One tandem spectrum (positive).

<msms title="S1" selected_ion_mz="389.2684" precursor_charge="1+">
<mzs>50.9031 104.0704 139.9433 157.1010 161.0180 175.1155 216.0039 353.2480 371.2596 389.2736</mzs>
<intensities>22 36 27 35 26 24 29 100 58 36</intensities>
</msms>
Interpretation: Ion formula C24H37O4+; adduct and structure open. (p = 0.95). Retention time: 219 s.
Assigned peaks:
157.1010 = C12H13+
353.2480 = C24H33O2+ (2 H2O lost)
371.2596 = C24H35O3+ (H2O lost)
Structure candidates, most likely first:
0.09 CC12CCC(O)CC1CCC1C2CCC2(C)C(C3=COC(=O)CC3)CCC12O as [M+H]+
0.05 3beta,7alpha,12alpha-Trihydroxychol-5-en-24-oic Acid, CC(CCC(=O)O)C1CCC2C3C(O)C=C4CC(O)CCC4(C)C3CC(O)C12C as [M+H-H2O]+
0.04 3-alpha-7-beta-12-keto, CC(CCC(=O)O)C1CCC2C3C(O)CC4CC(O)CCC4(C)C3CC(=O)C12C as [M+H-H2O]+
0.03 CC12CCC3C(CCC4(C)C(C5=CC(=O)OC5)CCC34O)C1(C)CCC(O)C2 as [M+H]+
0.79 something else

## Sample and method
Sample origin: Rattus
Instrument: Q Exactive
Study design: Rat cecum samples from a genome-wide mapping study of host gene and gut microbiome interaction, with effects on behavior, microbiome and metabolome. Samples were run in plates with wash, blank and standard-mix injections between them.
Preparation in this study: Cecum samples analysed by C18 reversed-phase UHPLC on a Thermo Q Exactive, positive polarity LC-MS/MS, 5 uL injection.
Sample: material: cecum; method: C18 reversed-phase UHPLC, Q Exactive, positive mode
Project: SEED - Rat Cecum
Repository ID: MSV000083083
